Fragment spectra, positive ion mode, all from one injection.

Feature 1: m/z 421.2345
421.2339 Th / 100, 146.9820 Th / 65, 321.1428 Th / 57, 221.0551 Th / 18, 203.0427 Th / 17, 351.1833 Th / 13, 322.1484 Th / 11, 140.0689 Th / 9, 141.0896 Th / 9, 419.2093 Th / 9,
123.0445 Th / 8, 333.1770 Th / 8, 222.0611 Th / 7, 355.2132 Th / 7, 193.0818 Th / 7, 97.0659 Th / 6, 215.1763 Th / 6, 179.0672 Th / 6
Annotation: Level 3: C18H39O7P | [M+Na]+ | Tri(butoxyethyl)phosphate or isomer | CCCCOCCOP(=O)(OCCOCCCC)OCCOCCCC. (Organic acids and derivatives / Organic phosphoric acids and derivatives). RT 409 s.
Peaks: 146.9820 C2H5NaO4P+; 203.0427 C6H13NaO4P+; 321.1428 C12H27NaO6P+; 421.2339 C18H39NaO7P+ (precursor)

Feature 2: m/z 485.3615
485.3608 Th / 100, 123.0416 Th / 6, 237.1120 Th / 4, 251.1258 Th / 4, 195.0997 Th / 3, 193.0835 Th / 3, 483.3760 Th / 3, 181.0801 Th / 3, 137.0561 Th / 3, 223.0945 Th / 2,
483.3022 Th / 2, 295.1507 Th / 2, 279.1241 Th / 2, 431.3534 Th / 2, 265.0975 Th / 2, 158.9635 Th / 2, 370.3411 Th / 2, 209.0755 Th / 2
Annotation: Likely formula C29H50O4 ([M+Na]+, ion C29H50NaO4+). Class: Prenol lipids. This ion alone may not settle the call. RT 493 s.
Peaks: 123.0416 C5H8NaO2+; 137.0561 C6H10NaO2+; 193.0835 C9H14NaO3+; 485.3608 C29H50NaO4+ (precursor)

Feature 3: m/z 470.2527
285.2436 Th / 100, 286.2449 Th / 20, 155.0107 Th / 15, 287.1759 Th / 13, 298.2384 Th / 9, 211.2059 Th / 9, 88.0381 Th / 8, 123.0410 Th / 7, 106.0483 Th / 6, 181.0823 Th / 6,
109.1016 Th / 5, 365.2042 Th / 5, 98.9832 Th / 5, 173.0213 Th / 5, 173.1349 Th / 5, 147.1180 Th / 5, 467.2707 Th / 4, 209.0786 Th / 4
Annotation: The ion is C20H41NO9P+. Class: Glycerophospholipids. RT 351 s.
Peaks: 88.0381 C3H6NO2+; 98.9832 H4O4P+; 106.0483 C3H8NO3+; 109.1016 C8H13+; 147.1180 C11H15+; 155.0107 C3H8O5P+; 173.0213 C3H10O6P+; 209.0786 C11H13O4+; 211.2059 C14H27O+; 285.2436 C17H33O3+; 287.1759 C15H28O3P+; 298.2384 C17H32NO3+

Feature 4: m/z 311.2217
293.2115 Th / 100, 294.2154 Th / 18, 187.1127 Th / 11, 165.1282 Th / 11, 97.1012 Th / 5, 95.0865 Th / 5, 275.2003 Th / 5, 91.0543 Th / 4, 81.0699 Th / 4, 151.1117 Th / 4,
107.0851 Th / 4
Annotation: Likely formula C18H30O4 ([M+H]+, ion C18H31O4+). RT 378 s.
Peaks: 81.0699 C6H9+; 91.0543 C7H7+; 95.0865 C7H11+; 97.1012 C7H13+; 107.0851 C8H11+; 151.1117 C10H15O+; 165.1282 C11H17O+; 275.2003 C18H27O2+ (loss of 2 H2O); 293.2115 C18H29O3+ (loss of H2O)

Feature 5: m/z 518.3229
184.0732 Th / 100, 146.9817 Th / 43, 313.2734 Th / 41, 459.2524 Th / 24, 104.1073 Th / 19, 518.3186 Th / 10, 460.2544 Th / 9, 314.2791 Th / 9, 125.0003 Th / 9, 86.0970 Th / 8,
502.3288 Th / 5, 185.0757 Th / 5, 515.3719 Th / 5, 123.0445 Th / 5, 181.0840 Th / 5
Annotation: The ion is C24H50NNaO7P+. Class: Glycerophospholipids. RT 393 s.
Peaks: 86.0970 C5H12N+; 104.1073 C5H14NO+; 123.0445 C7H7O2+; 146.9817 C2H5NaO4P+; 313.2734 C19H37O3+; 459.2524 C21H41NaO7P+ (loss of C3H9N); 518.3186 C24H50NNaO7P+ (precursor)

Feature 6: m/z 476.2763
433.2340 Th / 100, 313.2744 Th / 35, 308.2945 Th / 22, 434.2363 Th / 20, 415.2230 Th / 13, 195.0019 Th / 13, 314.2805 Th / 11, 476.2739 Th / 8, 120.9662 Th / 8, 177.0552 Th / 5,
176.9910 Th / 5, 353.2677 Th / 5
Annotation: Level 3: C21H44NO7P | [M+Na]+ | LPE 16:0 or isomer. The spectrum gives chain length, not branching or attachment site. (lysophosphatidylethanolamine). RT 393 s.
Peaks: 176.9910 C3H7NaO5P+; 195.0019 C3H9NaO6P+; 313.2744 C19H37O3+; 353.2677 C19H38NaO4+; 415.2230 C19H37NaO6P+ (loss of C2H7NO); 433.2340 C19H39NaO7P+ (loss of C2H5N); 476.2739 C21H44NNaO7P+ (precursor)

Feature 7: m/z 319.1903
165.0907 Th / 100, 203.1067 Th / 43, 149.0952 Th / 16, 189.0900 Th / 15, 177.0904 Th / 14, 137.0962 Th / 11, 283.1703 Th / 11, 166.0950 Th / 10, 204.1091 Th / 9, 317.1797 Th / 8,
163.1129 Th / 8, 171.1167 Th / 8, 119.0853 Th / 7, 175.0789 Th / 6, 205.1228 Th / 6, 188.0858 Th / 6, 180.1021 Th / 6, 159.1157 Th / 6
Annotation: Likely formula C19H26O4 ([M+H]+, ion C19H27O4+). RT 318 s.
Peaks: 119.0853 C9H11+; 137.0962 C9H13O+; 149.0952 C10H13O+; 159.1157 C12H15+; 163.1129 C11H15O+; 165.0907 C10H13O2+; 171.1167 C13H15+; 177.0904 C11H13O2+; 189.0900 C12H13O2+; 203.1067 C13H15O2+; 205.1228 C13H17O2+; 283.1703 C19H23O2+ (loss of 2 H2O)

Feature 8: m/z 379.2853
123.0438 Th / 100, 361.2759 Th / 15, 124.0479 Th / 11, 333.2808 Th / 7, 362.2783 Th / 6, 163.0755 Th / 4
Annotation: The ion is C23H39O4+. RT 426 s.
Peaks: 123.0438 C7H7O2+; 163.0755 C10H11O2+; 333.2808 C22H37O2+ (loss of CH2O2); 361.2759 C23H37O3+ (loss of H2O)

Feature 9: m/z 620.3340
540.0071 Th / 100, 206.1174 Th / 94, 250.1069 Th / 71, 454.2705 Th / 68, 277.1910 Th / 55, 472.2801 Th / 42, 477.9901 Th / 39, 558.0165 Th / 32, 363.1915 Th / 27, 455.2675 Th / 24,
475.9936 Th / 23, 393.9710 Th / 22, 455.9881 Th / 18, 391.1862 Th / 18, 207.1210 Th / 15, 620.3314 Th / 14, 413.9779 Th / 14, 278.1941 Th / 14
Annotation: Unknown. RT 263 s.

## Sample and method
Organism: Mus musculus
Acquired on: maXis
Preparation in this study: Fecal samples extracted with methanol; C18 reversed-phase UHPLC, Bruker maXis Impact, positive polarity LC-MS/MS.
Material: feces
Method: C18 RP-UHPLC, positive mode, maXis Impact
Extract: methanol
Data set: SEED Mouse Fecal
Keywords: mouse, fecal, SEED
Repository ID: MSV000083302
